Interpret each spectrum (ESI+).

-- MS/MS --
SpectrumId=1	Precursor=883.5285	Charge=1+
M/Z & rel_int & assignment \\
283.0184 & 999 & C6H13NaO9P+ \\
284.0216 & 55 &  \\
286.9898 & 60 &  \\
601.5201 & 128 &  \\
602.5255 & 101 &  \\
623.5024 & 49 &  \\
880.4966 & 58 &  \\
883.5334 & 270 & C45H81NaO13P+ precursor \\
Call: Likely formula C45H81O13P ([M+Na]+, ion C45H81NaO13P+). Confidence 0.94. Observed at 10.2 min.

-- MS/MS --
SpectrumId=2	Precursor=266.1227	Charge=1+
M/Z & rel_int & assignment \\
86.0597 & 89 & C4H8NO+ \\
87.0432 & 225 & C4H7O2+ \\
97.0276 & 170 & C5H5O2+ \\
98.0596 & 442 & C5H8NO+ \\
109.0273 & 83 & C6H5O2+ \\
116.0700 & 221 & C5H10NO2+ \\
127.0382 & 60 & C6H7O3+ \\
128.0689 & 286 &  \\
140.0682 & 69 &  \\
144.0654 & 101 & C6H10NO3+ \\
158.0802 & 61 & C7H12NO3+ \\
162.0756 & 60 &  \\
164.0702 & 96 & C9H10NO2+ \\
182.0796 & 219 &  \\
194.0790 & 149 &  \\
212.0896 & 142 &  \\
230.1014 & 577 & C10H16NO5+ loss of 2 H2O \\
248.1119 & 999 & C10H18NO6+ loss of H2O \\
Call: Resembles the [M+H]+ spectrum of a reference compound (O=CC(NCC(O)C(O)CO)C(O)C(O)C(O)CO, m/z 284.1340); the precursor differs by -H2O. Ion formula C10H20NO7+. The formula is firmer than the structure. Observed at 0.3 min.

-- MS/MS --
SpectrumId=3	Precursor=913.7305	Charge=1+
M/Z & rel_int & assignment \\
163.1471 & 41 & C12H19+ \\
189.1626 & 48 & C14H21+ \\
191.1783 & 464 & C14H23+ \\
192.1821 & 70 &  \\
203.1781 & 215 & C15H23+ \\
205.1940 & 49 & C15H25+ \\
217.1947 & 51 & C16H25+ \\
249.1839 & 278 & C16H25O2+ \\
250.1861 & 44 &  \\
393.3513 & 76 & C29H45+ \\
411.3622 & 440 & C29H47O+ \\
412.3658 & 130 &  \\
439.3570 & 999 & C30H47O2+ \\
440.3608 & 326 &  \\
441.3636 & 44 &  \\
Call: The ion is C60H97O6+. Confidence 0.96. Observed at 8.4 min.

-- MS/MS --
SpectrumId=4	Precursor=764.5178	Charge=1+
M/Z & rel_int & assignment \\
120.9656 & 487 &  \\
145.9966 & 147 & C2H6NNaO3P+ \\
164.0071 & 999 & C6H5NaO4+• \\
184.0704 & 104 &  \\
601.5190 & 495 &  \\
602.5280 & 276 &  \\
603.5191 & 82 &  \\
623.5004 & 754 & C39H68NaO4+ \\
624.5032 & 374 &  \\
625.5046 & 69 &  \\
721.4761 & 502 & C39H71NaO8P+ loss of C2H5N \\
722.4797 & 291 &  \\
723.5066 & 63 &  \\
761.4822 & 53 &  \\
764.5206 & 999 & C41H76NNaO8P+ precursor \\
Call: The ion is C41H76NNaO8P+. Likely class: Glycerophospholipids. Confidence 0.98. Observed at 9.7 min.

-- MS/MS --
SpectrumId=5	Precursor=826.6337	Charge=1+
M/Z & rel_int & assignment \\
184.0713 & 43 &  \\
263.2394 & 50 &  \\
645.5829 & 62 & C42H77O4+ \\
685.6130 & 999 & C45H81O4+ \\
686.6187 & 404 &  \\
687.6218 & 185 &  \\
Call: phosphatidylethanolamine; PE 42:3; C47H88NO8P; [M+H]+. Only the total of carbons and double bonds is known. Observed at 10.0 min.

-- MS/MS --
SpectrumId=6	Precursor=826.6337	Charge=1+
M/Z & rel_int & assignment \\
184.0723 & 50 & C5H15NO4P+ \\
306.2839 & 44 &  \\
337.2723 & 50 & C21H37O3+ \\
685.6131 & 999 & C45H81O4+ \\
686.6179 & 365 &  \\
687.6249 & 106 & C45H83O4+ \\
Call: The ion is C47H89NO8P+. Confidence 1.00. Observed at 9.4 min.

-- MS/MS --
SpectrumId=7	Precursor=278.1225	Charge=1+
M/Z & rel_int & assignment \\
84.0802 & 130 & C5H10N+ \\
100.0745 & 110 &  \\
114.0896 & 121 &  \\
127.0380 & 121 & C6H7O3+ \\
128.0692 & 318 &  \\
150.0913 & 104 & C9H12NO+ \\
154.0861 & 171 & C8H12NO2+ \\
161.0673 & 216 &  \\
196.0945 & 153 &  \\
198.1113 & 370 & C10H16NO3+ loss of CH4O4 \\
214.1059 & 342 & C10H16NO4+ loss of CH2O2 + H2O \\
216.1220 & 999 & C10H18NO4+ loss of CH2O3 \\
217.1261 & 94 &  \\
232.1160 & 234 &  \\
242.1019 & 393 & C11H16NO5+ loss of 2 H2O \\
244.1165 & 295 &  \\
260.1111 & 278 & C11H18NO6+ loss of H2O \\
262.1295 & 176 &  \\
Call: Likely formula C11H19NO7 ([M+H]+, ion C11H20NO7+). Confidence 0.94. Observed at 0.3 min.
Ranked candidates for C11H19NO7 [M+H]+: O=C(CN1CCCC1C(=O)O)C(O)C(O)C(O)CO: 0.25; O=C(O)C1CCCN1CC1(O)OCC(O)C(O)C1O: 0.12; N-(1-Deoxy-1-fructosyl)proline, O=C(O)C1CCCN1CC1(O)OC(CO)C(O)C1O: 0.07; O=C(O)C1CCCN1C1C(O)OC(CO)C(O)C1O: 0.05; something else: 0.51

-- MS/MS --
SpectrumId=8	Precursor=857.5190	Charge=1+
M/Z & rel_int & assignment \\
283.0179 & 999 & C6H13NaO9P+ \\
284.0210 & 85 &  \\
575.5038 & 175 &  \\
576.5078 & 83 &  \\
597.4858 & 58 &  \\
601.5193 & 182 &  \\
602.5210 & 62 &  \\
671.6026 & 74 &  \\
857.5186 & 238 & C43H79NaO13P+ precursor \\
Call: Likely formula C43H79O13P ([M+Na]+, ion C43H79NaO13P+). Confidence 0.98. Observed at 10.1 min.

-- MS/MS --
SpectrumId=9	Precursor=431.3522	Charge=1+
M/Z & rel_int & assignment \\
137.0569 & 110 &  \\
149.0947 & 124 &  \\
151.0746 & 414 & C9H11O2+ \\
163.1117 & 122 & C11H15O+ \\
165.0528 & 256 &  \\
165.0904 & 879 & C10H13O2+ \\
166.0927 & 131 &  \\
167.0693 & 999 & C9H11O3+ \\
168.0743 & 98 &  \\
177.0896 & 245 &  \\
179.0697 & 149 & C10H11O3+ \\
189.0875 & 120 &  \\
191.1070 & 142 & C12H15O2+ \\
193.0862 & 169 & C11H13O3+ \\
203.1054 & 107 & C13H15O2+ \\
205.1217 & 210 & C13H17O2+ \\
207.0994 & 160 &  \\
431.3521 & 164 & C28H47O3+ precursor \\
Call: Tentative composition C28H47O3+. Confidence 0.72. Observed at 10.6 min.

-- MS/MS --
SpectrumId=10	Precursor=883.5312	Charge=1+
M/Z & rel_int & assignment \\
283.0177 & 999 & C6H13NaO9P+ \\
284.0215 & 59 &  \\
601.5206 & 148 & C39H69O4+ \\
602.5205 & 90 &  \\
623.5020 & 56 &  \\
624.5027 & 40 &  \\
880.5070 & 43 &  \\
883.5318 & 300 & C45H81NaO13P+ precursor \\
Call: Likely formula C45H81O13P ([M+Na]+, ion C45H81NaO13P+). Confidence 0.94. Observed at 13.1 min.

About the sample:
Source given for the study: food metagenome
Mass spectrometer: maXis
Material: raisin
Food source: plant
Method: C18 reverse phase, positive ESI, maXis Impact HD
Extract: ethanol-water (19:1)
Study: GFOP - Food - Italy - Italy plate2
Accession: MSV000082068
